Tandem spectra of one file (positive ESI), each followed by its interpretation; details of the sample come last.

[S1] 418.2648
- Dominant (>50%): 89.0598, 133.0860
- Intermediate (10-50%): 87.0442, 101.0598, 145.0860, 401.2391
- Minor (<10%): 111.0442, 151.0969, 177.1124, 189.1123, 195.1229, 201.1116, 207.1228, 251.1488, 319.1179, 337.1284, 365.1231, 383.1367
Likely formula C17H36O10 ([M+NH4]+, ion C17H40NO10+). Estimated probability 0.99. Retention 3.3 min.
Fragment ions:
  87.0442: C4H7O2+
  89.0598: C4H9O2+
  101.0598: C5H9O2+
  111.0442: C6H7O2+
  133.0860: C6H13O3+
  145.0860: C7H13O3+
  151.0969: C6H15O4+
  177.1124: C8H17O4+
  189.1123: C9H17O4+
  195.1229: C8H19O5+
  201.1116: C10H17O4+
  207.1228: C9H19O5+
  401.2391: C17H37O10+

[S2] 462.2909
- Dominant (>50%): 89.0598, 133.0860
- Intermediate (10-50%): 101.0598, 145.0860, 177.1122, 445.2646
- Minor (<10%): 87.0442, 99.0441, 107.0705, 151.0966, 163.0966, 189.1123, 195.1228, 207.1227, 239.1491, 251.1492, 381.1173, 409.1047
Likely formula C19H40O11 ([M+NH4]+, ion C19H44NO11+). Estimated probability 1.00. Retention 3.6 min.
Fragment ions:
  87.0442: C4H7O2+
  89.0598: C4H9O2+
  101.0598: C5H9O2+
  133.0860: C6H13O3+
  145.0860: C7H13O3+
  151.0966: C6H15O4+
  177.1122: C8H17O4+
  189.1123: C9H17O4+
  195.1228: C8H19O5+
  239.1491: C10H23O6+
  251.1492: C11H23O6+
  445.2646: C19H41O11+

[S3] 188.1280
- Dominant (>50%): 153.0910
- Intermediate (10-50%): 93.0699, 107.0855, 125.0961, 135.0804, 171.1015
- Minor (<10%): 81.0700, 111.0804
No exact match. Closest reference: gamma-Octanolactone, CCCCC1CCC(=O)O1 ([M+NH4]+ 160.1332), shifted by +27.9949 (+CO). Likely C9H14O3, observed as [M+NH4]+. The link is tentative. Retention 3.6 min.
Fragment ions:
  81.0700: C6H9+
  107.0855: C8H11+
  111.0804: C7H11O+
  125.0961: C8H13O+
  135.0804: C9H11O+
  153.0910: C9H13O2+
  171.1015: C9H15O3+

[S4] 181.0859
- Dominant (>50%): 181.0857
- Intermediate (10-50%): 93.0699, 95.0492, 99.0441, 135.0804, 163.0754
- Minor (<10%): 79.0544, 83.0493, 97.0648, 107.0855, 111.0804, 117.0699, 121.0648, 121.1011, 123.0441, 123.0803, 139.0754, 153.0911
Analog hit: 3,4-dihydroxyphenylglycol | OCC(O)c1ccc(O)c(O)c1 | [M+H-H2O]+ | delta +28.0313 | +C2H4. Ion formula C10H13O3+. The scaffold is a hypothesis. Retention 3.6 min.
Fragment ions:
  79.0544: C6H7+
  83.0493: C5H7O+
  93.0699: C7H9+
  95.0492: C6H7O+
  97.0648: C6H9O+
  107.0855: C8H11+
  111.0804: C7H11O+
  121.0648: C8H9O+
  123.0441: C7H7O2+
  123.0803: C8H11O+
  135.0804: C9H11O+
  139.0754: C8H11O2+
  153.0911: C9H13O2+
  163.0754: C10H11O2+
  181.0857: C10H13O3+ precursor

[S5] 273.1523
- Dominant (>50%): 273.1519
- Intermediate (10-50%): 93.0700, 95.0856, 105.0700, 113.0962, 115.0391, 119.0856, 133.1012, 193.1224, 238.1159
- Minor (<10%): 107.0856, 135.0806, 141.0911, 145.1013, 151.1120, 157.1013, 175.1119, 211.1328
Level 4: C14H25O3S+. Retention 3.7 min.
Fragment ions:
  93.0700: C7H9+
  95.0856: C7H11+
  105.0700: C8H9+
  107.0856: C8H11+
  113.0962: C7H13O+
  115.0391: C5H7O3+
  119.0856: C9H11+
  133.1012: C10H13+
  135.0806: C9H11O+
  141.0911: C8H13O2+
  145.1013: C11H13+
  151.1120: C10H15O+
  157.1013: C12H13+
  175.1119: C12H15O+
  193.1224: C12H17O2+
  211.1328: C12H19O3+
  273.1519: C14H25O3S+ precursor

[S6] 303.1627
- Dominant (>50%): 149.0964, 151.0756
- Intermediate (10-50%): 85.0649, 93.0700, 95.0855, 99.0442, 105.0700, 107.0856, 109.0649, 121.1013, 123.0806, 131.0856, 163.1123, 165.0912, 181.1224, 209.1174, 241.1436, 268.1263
Best formula C15H26O4S as [M+H]+; not identified further. Retention 3.7 min.
Fragment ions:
  85.0649: C5H9O+
  93.0700: C7H9+
  95.0855: C7H11+
  99.0442: C5H7O2+
  105.0700: C8H9+
  107.0856: C8H11+
  109.0649: C7H9O+
  121.1013: C9H13+
  123.0806: C8H11O+
  131.0856: C10H11+
  149.0964: C10H13O+
  151.0756: C9H11O2+
  163.1123: C11H15O+
  165.0912: C10H13O2+
  181.1224: C11H17O2+
  209.1174: C12H17O3+
  241.1436: C13H21O4+

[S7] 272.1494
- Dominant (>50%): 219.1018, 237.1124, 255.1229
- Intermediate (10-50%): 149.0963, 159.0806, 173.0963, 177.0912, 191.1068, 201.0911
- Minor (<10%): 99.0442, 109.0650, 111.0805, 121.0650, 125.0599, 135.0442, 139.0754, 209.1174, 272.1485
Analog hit: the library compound | C=C1C(=O)OC2C1CCC(C)C1(CCC(=O)O1)C2(C)O | [M+NH4]+ | delta -26.0157 | -C2H2. Ion C13H22NO5+, neutral C13H18O5. The scaffold is a hypothesis. Retention 3.8 min.
Fragment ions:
  99.0442: C5H7O2+
  121.0650: C8H9O+
  125.0599: C7H9O2+
  135.0442: C8H7O2+
  139.0754: C8H11O2+
  149.0963: C10H13O+
  159.0806: C11H11O+
  173.0963: C12H13O+
  177.0912: C11H13O2+
  191.1068: C12H15O2+
  201.0911: C13H13O2+
  209.1174: C12H17O3+
  219.1018: C13H15O3+
  237.1124: C13H17O4+
  255.1229: C13H19O5+
  272.1485: C13H22NO5+ precursor

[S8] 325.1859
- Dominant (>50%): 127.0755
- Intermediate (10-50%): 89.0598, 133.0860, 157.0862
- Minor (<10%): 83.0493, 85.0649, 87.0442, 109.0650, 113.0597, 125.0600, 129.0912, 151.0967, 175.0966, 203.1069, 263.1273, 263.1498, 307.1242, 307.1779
Likely formula C14H28O8 ([M+H]+, ion C14H29O8+). Estimated probability 0.96. Retention 4.0 min.
Fragment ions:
  85.0649: C5H9O+
  87.0442: C4H7O2+
  89.0598: C4H9O2+
  125.0600: C7H9O2+
  127.0755: C7H11O2+
  129.0912: C7H13O2+
  133.0860: C6H13O3+
  151.0967: C6H15O4+
  157.0862: C8H13O3+
  175.0966: C8H15O4+
  263.1498: C12H23O6+

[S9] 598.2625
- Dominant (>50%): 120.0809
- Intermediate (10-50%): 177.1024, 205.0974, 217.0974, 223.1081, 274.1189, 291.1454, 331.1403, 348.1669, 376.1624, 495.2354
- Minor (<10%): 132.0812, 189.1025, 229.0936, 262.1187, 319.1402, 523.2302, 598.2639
Likely formula C28H35N7O8 ([M+H]+, ion C28H36N7O8+). Likely class: Polypeptides. Estimated probability 0.94. Retention 4.0 min.
Fragment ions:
  120.0809: C8H10N+
  132.0812: C9H10N+
  177.1024: C10H13N2O+
  189.1025: C11H13N2O+
  205.0974: C11H13N2O2+
  217.0974: C12H13N2O2+
  223.1081: C11H15N2O3+
  229.0936: C8H13N4O4+
  262.1187: C13H16N3O3+
  274.1189: C14H16N3O3+
  291.1454: C14H19N4O3+
  319.1402: C15H19N4O4+
  331.1403: C16H19N4O4+
  348.1669: C16H22N5O4+
  376.1624: C17H22N5O5+
  495.2354: C25H31N6O5+
  523.2302: C26H31N6O6+
  598.2639: C28H36N7O8+ precursor

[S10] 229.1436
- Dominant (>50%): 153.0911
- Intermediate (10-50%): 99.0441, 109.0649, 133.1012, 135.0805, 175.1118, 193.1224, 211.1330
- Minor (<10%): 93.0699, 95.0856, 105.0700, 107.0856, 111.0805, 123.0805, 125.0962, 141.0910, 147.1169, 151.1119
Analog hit: Alyxialactone | CC1C(O)CC2C(CO)C(=O)OCC12 | [M+H]+ | delta +28.0313 | +C2H4. Likely C12H20O4, observed as [M+H]+. The link is tentative. Retention 4.0 min.
Fragment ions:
  93.0699: C7H9+
  95.0856: C7H11+
  105.0700: C8H9+
  107.0856: C8H11+
  109.0649: C7H9O+
  111.0805: C7H11O+
  123.0805: C8H11O+
  125.0962: C8H13O+
  133.1012: C10H13+
  135.0805: C9H11O+
  147.1169: C11H15+
  151.1119: C10H15O+
  153.0911: C9H13O2+
  175.1118: C12H15O+
  193.1224: C12H17O2+
  211.1330: C12H19O3+

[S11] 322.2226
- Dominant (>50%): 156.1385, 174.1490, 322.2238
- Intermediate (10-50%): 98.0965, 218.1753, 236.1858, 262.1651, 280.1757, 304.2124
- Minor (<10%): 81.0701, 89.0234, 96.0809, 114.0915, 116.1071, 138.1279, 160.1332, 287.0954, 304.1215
Ion formula C15H32NO6+; adduct and structure open. Likely class: Carboxylic acids and derivatives. Estimated probability 0.98. Retention 4.1 min.
Fragment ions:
  81.0701: C6H9+
  89.0234: C3H5O3+
  96.0809: C6H10N+
  98.0965: C6H12N+
  114.0915: C6H12NO+
  116.1071: C6H14NO+
  138.1279: C9H16N+
  156.1385: C9H18NO+
  174.1490: C9H20NO2+
  218.1753: C11H24NO3+
  236.1858: C11H26NO4+
  262.1651: C12H24NO5+
  280.1757: C12H26NO6+
  304.2124: C15H30NO5+
  322.2238: C15H32NO6+ precursor

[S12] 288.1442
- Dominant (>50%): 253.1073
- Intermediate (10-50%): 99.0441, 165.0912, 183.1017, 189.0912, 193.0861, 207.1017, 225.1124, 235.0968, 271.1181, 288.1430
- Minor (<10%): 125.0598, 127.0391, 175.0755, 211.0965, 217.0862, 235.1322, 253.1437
Ion formula C13H22NO6+; adduct and structure open. Estimated probability 1.00. Retention 4.1 min.
Fragment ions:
  99.0441: C5H7O2+
  125.0598: C7H9O2+
  127.0391: C6H7O3+
  165.0912: C10H13O2+
  175.0755: C11H11O2+
  183.1017: C10H15O3+
  189.0912: C12H13O2+
  193.0861: C11H13O3+
  207.1017: C12H15O3+
  211.0965: C11H15O4+
  217.0862: C13H13O3+
  225.1124: C12H17O4+
  235.0968: C13H15O4+
  253.1073: C13H17O5+
  271.1181: C13H19O6+
  288.1430: C13H22NO6+ precursor

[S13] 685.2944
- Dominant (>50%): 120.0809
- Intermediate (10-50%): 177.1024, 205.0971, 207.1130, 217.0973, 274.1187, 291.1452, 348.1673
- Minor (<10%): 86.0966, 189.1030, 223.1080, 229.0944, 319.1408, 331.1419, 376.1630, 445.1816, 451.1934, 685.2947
Likely formula C31H40N8O10 ([M+H]+, ion C31H41N8O10+). Likely class: Polypeptides. Estimated probability 0.99. Retention 4.2 min.
Fragment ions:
  86.0966: C5H12N+
  120.0809: C8H10N+
  177.1024: C10H13N2O+
  189.1030: C11H13N2O+
  205.0971: C11H13N2O2+
  207.1130: C11H15N2O2+
  217.0973: C12H13N2O2+
  223.1080: C11H15N2O3+
  229.0944: C9H9N8+
  274.1187: C14H16N3O3+
  291.1452: C14H19N4O3+
  331.1419: C17H15N8+
  348.1673: C16H22N5O4+
  445.1816: C19H29N2O10+
  451.1934: C19H27N6O7+
  685.2947: C31H41N8O10+ precursor

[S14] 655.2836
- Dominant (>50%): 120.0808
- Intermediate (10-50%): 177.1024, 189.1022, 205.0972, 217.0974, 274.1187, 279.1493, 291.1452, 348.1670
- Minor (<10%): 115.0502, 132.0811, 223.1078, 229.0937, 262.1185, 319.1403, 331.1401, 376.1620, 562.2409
Likely formula C30H38N8O9 ([M+H]+, ion C30H39N8O9+). Likely class: Polypeptides. Estimated probability 0.98. Retention 4.2 min.
Fragment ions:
  115.0502: C4H7N2O2+
  120.0808: C8H10N+
  132.0811: C9H10N+
  177.1024: C10H13N2O+
  189.1022: C11H13N2O+
  205.0972: C11H13N2O2+
  217.0974: C12H13N2O2+
  223.1078: C11H15N2O3+
  262.1185: C13H16N3O3+
  274.1187: C14H16N3O3+
  279.1493: C18H19N2O+
  291.1452: C14H19N4O3+
  319.1403: C15H19N4O4+
  331.1401: C16H19N4O4+
  348.1670: C16H22N5O4+
  376.1620: C17H22N5O5+
  562.2409: C28H32N7O6+

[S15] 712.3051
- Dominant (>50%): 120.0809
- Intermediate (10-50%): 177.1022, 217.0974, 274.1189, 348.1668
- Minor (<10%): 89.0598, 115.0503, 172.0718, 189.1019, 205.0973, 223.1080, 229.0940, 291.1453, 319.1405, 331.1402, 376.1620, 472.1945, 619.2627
Likely formula C32H41N9O10 ([M+H]+, ion C32H42N9O10+). Estimated probability 0.97. Retention 4.3 min.
Fragment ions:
  89.0598: C4H9O2+
  115.0503: C4H7N2O2+
  120.0809: C8H10N+
  172.0718: C6H10N3O3+
  177.1022: C10H13N2O+
  189.1019: C11H13N2O+
  205.0973: C11H13N2O2+
  217.0974: C12H13N2O2+
  223.1080: C11H15N2O3+
  274.1189: C14H16N3O3+
  291.1453: C14H19N4O3+
  319.1405: C15H19N4O4+
  331.1402: C16H19N4O4+
  348.1668: C16H22N5O4+
  472.1945: C21H26N7O6+
  619.2627: C30H35N8O7+

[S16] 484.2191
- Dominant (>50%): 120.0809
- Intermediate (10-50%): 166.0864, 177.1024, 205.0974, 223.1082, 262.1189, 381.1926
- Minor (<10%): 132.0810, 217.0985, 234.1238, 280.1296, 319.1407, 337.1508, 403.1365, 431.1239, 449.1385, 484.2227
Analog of PheGlyGlyPhe (NC(Cc1ccccc1)C(=O)NCC(=O)NCC(=O)NC(Cc1ccccc1)C(=O)O); mass difference +57.0215, +C2H3NO. Ion C24H30N5O6+, neutral C24H29N5O6. Treat the relationship as a lead only. Retention 4.3 min.
Fragment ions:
  120.0809: C8H10N+
  132.0810: C9H10N+
  166.0864: C9H12NO2+
  177.1024: C10H13N2O+
  205.0974: C11H13N2O2+
  223.1082: C11H15N2O3+
  234.1238: C12H16N3O2+
  262.1189: C13H16N3O3+
  280.1296: C13H18N3O4+
  319.1407: C15H19N4O4+
  337.1508: C15H21N4O5+
  381.1926: C21H25N4O3+
  484.2227: C24H30N5O6+ precursor

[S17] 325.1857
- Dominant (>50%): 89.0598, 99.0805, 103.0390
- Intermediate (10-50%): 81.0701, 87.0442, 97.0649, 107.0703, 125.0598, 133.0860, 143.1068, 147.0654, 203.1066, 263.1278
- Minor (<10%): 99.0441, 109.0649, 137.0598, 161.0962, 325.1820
Likely formula C14H28O8 ([M+H]+, ion C14H29O8+). Likely class: Carboxylic acids and derivatives. Estimated probability 0.95. Retention 4.3 min.
Fragment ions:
  81.0701: C6H9+
  87.0442: C4H7O2+
  89.0598: C4H9O2+
  97.0649: C6H9O+
  99.0441: C5H7O2+
  99.0805: C6H11O+
  103.0390: C4H7O3+
  107.0703: C4H11O3+
  109.0649: C7H9O+
  125.0598: C7H9O2+
  133.0860: C6H13O3+
  137.0598: C8H9O2+
  143.1068: C8H15O2+
  147.0654: C6H11O4+
  161.0962: C11H13O+

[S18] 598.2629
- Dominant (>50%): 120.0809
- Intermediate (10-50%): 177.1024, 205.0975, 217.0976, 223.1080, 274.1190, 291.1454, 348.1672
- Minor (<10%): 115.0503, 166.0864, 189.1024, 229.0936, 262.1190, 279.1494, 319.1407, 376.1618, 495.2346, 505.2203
Likely formula C28H35N7O8 ([M+H]+, ion C28H36N7O8+). Likely class: Polypeptides. Estimated probability 0.94. Retention 4.3 min.
Fragment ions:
  115.0503: C4H7N2O2+
  120.0809: C8H10N+
  166.0864: C9H12NO2+
  177.1024: C10H13N2O+
  189.1024: C11H13N2O+
  205.0975: C11H13N2O2+
  217.0976: C12H13N2O2+
  223.1080: C11H15N2O3+
  229.0936: C8H13N4O4+
  262.1190: C13H16N3O3+
  274.1190: C14H16N3O3+
  279.1494: C18H19N2O+
  291.1454: C14H19N4O3+
  319.1407: C15H19N4O4+
  348.1672: C16H22N5O4+
  376.1618: C17H22N5O5+
  495.2346: C25H31N6O5+
  505.2203: C26H29N6O5+

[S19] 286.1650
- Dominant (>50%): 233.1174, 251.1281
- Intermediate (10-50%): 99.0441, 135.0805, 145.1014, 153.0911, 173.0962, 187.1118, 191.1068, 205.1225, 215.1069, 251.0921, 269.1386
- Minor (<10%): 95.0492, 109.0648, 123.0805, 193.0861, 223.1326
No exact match. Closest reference: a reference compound, C=C1C(=O)OC2C1CCC(C)C1(CCC(=O)O1)C2(C)O ([M+NH4]+ 298.1649), shifted by -12.0000 (-C). So [M+NH4]+ of C14H20O5. Treat the relationship as a lead only. Retention 4.5 min.
Fragment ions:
  95.0492: C6H7O+
  99.0441: C5H7O2+
  135.0805: C9H11O+
  145.1014: C11H13+
  153.0911: C9H13O2+
  173.0962: C12H13O+
  187.1118: C13H15O+
  191.1068: C12H15O2+
  205.1225: C13H17O2+
  215.1069: C14H15O2+
  223.1326: C13H19O3+
  233.1174: C14H17O3+
  251.1281: C14H19O4+
  269.1386: C14H21O5+

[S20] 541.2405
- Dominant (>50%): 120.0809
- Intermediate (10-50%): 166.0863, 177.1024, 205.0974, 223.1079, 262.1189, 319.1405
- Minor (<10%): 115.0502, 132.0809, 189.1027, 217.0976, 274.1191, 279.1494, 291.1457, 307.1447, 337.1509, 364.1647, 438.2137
Likely formula C26H32N6O7 ([M+H]+, ion C26H33N6O7+). Likely class: Polypeptides. Estimated probability 1.00. Retention 4.5 min.
Fragment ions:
  120.0809: C8H10N+
  132.0809: C9H10N+
  166.0863: C9H12NO2+
  177.1024: C10H13N2O+
  189.1027: C11H13N2O+
  205.0974: C11H13N2O2+
  217.0976: C12H13N2O2+
  223.1079: C11H15N2O3+
  262.1189: C13H16N3O3+
  274.1191: C14H16N3O3+
  279.1494: C18H19N2O+
  291.1457: C14H19N4O3+
  319.1405: C15H19N4O4+
  337.1509: C15H21N4O5+
  438.2137: C23H28N5O4+

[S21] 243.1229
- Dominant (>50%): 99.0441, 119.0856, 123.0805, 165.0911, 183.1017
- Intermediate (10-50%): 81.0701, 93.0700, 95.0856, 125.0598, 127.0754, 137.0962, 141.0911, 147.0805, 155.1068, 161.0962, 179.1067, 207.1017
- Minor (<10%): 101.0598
Ion formula C12H19O5+; adduct and structure open. Estimated probability 1.00. Retention 4.7 min.
Fragment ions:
  81.0701: C6H9+
  93.0700: C7H9+
  95.0856: C7H11+
  99.0441: C5H7O2+
  101.0598: C5H9O2+
  119.0856: C9H11+
  123.0805: C8H11O+
  125.0598: C7H9O2+
  127.0754: C7H11O2+
  137.0962: C9H13O+
  141.0911: C8H13O2+
  147.0805: C10H11O+
  155.1068: C9H15O2+
  161.0962: C11H13O+
  165.0911: C10H13O2+
  179.1067: C11H15O2+
  183.1017: C10H15O3+
  207.1017: C12H15O3+

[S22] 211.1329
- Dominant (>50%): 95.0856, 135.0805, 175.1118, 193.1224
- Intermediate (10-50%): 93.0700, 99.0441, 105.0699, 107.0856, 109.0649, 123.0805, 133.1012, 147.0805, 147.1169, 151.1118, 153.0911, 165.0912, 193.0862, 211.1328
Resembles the [M+H]+ spectrum of Methyl jasmonate (CCC=CCC1C(=O)CCC1CC(=O)OC, m/z 225.1485); the precursor differs by -CH2. So [M+H]+ of C12H18O3. The link is tentative. Retention 4.7 min.
Fragment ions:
  93.0700: C7H9+
  95.0856: C7H11+
  105.0699: C8H9+
  107.0856: C8H11+
  109.0649: C7H9O+
  123.0805: C8H11O+
  133.1012: C10H13+
  135.0805: C9H11O+
  147.1169: C11H15+
  151.1118: C10H15O+
  165.0912: C10H13O2+
  175.1118: C12H15O+
  193.1224: C12H17O2+
  211.1328: C12H19O3+ precursor

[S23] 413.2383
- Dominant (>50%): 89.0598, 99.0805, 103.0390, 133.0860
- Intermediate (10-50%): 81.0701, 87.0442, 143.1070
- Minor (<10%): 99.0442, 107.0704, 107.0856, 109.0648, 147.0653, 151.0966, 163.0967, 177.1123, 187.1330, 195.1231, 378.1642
Ion formula C18H37O10+; adduct and structure open. Estimated probability 0.98. Retention 4.9 min.
Fragment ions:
  81.0701: C6H9+
  87.0442: C4H7O2+
  89.0598: C4H9O2+
  99.0442: C5H7O2+
  99.0805: C6H11O+
  103.0390: C4H7O3+
  107.0704: C4H11O3+
  107.0856: C8H11+
  109.0648: C7H9O+
  133.0860: C6H13O3+
  143.1070: C8H15O2+
  147.0653: C6H11O4+
  151.0966: C6H15O4+
  163.0967: C7H15O4+
  177.1123: C8H17O4+
  187.1330: C10H19O3+
  195.1231: C8H19O5+

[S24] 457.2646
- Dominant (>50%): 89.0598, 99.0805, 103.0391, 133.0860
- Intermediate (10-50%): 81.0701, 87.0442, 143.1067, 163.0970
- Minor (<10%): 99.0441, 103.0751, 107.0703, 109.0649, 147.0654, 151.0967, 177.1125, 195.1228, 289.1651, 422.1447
Likely formula C20H40O11 ([M+H]+, ion C20H41O11+). Likely class: Carboxylic acids and derivatives. Estimated probability 0.96. Retention 5.1 min.
Fragment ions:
  81.0701: C6H9+
  87.0442: C4H7O2+
  89.0598: C4H9O2+
  99.0441: C5H7O2+
  99.0805: C6H11O+
  103.0391: C4H7O3+
  103.0751: C5H11O2+
  107.0703: C4H11O3+
  109.0649: C7H9O+
  133.0860: C6H13O3+
  143.1067: C8H15O2+
  147.0654: C6H11O4+
  151.0967: C6H15O4+
  163.0970: C7H15O4+
  177.1125: C8H17O4+
  195.1228: C8H19O5+

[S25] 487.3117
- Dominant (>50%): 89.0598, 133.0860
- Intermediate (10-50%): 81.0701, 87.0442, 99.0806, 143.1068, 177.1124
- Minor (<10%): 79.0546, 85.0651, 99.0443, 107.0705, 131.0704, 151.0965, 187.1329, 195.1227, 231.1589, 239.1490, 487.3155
Ion formula C22H47O11+; adduct and structure open. Likely class: Organooxygen compounds. Estimated probability 0.98. Retention 5.2 min.
Fragment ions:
  81.0701: C6H9+
  87.0442: C4H7O2+
  89.0598: C4H9O2+
  99.0806: C6H11O+
  133.0860: C6H13O3+
  143.1068: C8H15O2+
  151.0965: C6H15O4+
  177.1124: C8H17O4+
  187.1329: C10H19O3+
  195.1227: C8H19O5+
  239.1490: C10H23O6+
  487.3155: C22H47O11+ precursor

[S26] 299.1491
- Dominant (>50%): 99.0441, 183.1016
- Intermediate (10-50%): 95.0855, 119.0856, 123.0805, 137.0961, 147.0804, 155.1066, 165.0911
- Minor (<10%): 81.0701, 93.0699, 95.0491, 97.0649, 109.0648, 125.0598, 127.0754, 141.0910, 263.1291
Likely formula C15H22O6 ([M+H]+, ion C15H23O6+). Estimated probability 0.94. Retention 5.3 min.
Fragment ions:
  81.0701: C6H9+
  93.0699: C7H9+
  95.0491: C6H7O+
  95.0855: C7H11+
  97.0649: C6H9O+
  99.0441: C5H7O2+
  109.0648: C7H9O+
  119.0856: C9H11+
  123.0805: C8H11O+
  125.0598: C7H9O2+
  127.0754: C7H11O2+
  137.0961: C9H13O+
  141.0910: C8H13O2+
  147.0804: C10H11O+
  155.1066: C9H15O2+
  165.0911: C10H13O2+
  183.1016: C10H15O3+

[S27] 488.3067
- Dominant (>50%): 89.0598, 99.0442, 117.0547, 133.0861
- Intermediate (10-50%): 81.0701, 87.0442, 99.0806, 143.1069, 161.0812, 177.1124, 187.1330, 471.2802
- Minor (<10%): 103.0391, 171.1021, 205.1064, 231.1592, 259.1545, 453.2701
Likely formula C21H42O11 ([M+NH4]+, ion C21H46NO11+). Estimated probability 0.98. Retention 5.4 min.
Fragment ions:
  81.0701: C6H9+
  87.0442: C4H7O2+
  89.0598: C4H9O2+
  99.0442: C5H7O2+
  99.0806: C6H11O+
  103.0391: C4H7O3+
  117.0547: C5H9O3+
  133.0861: C6H13O3+
  143.1069: C8H15O2+
  161.0812: C7H13O4+
  171.1021: C9H15O3+
  177.1124: C8H17O4+
  187.1330: C10H19O3+
  205.1064: C9H17O5+
  231.1592: C12H23O4+
  259.1545: C13H23O5+
  453.2701: C21H41O10+
  471.2802: C21H43O11+

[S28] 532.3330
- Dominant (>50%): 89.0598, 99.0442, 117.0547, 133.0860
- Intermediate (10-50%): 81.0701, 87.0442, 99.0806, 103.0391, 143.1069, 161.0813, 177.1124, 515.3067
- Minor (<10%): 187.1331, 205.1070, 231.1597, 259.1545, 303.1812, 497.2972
Likely formula C23H46O12 ([M+NH4]+, ion C23H50NO12+). Estimated probability 0.99. Retention 5.5 min.
Fragment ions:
  81.0701: C6H9+
  87.0442: C4H7O2+
  89.0598: C4H9O2+
  99.0442: C5H7O2+
  99.0806: C6H11O+
  103.0391: C4H7O3+
  117.0547: C5H9O3+
  133.0860: C6H13O3+
  143.1069: C8H15O2+
  161.0813: C7H13O4+
  177.1124: C8H17O4+
  187.1331: C10H19O3+
  205.1070: C9H17O5+
  231.1597: C12H23O4+
  259.1545: C13H23O5+
  497.2972: C23H45O11+
  515.3067: C23H47O12+

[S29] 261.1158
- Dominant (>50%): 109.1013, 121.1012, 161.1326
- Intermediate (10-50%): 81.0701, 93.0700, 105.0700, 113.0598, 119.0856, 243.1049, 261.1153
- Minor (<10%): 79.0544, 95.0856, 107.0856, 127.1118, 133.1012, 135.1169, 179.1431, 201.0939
Ion formula C12H21O4S+; adduct and structure open. Estimated probability 0.97. Retention 5.5 min.
Fragment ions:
  79.0544: C6H7+
  81.0701: C6H9+
  93.0700: C7H9+
  95.0856: C7H11+
  105.0700: C8H9+
  107.0856: C8H11+
  109.1013: C8H13+
  113.0598: C6H9O2+
  119.0856: C9H11+
  121.1012: C9H13+
  127.1118: C8H15O+
  133.1012: C10H13+
  135.1169: C10H15+
  161.1326: C12H17+
  179.1431: C12H19O+
  201.0939: C10H17O2S+
  243.1049: C12H19O3S+
  261.1153: C12H21O4S+ precursor

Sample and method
Source given for the study: environmental samples
Acquired on: Q Exactive
Study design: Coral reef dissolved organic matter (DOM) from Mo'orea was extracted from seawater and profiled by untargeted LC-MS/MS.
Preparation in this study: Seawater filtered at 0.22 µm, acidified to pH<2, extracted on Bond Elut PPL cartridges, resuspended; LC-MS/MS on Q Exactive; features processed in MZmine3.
Setting: coral reef, Mo'orea
Method: Q Exactive LC-MS/MS, PPL extract
Material: seawater DOM (PPL extract)
Study: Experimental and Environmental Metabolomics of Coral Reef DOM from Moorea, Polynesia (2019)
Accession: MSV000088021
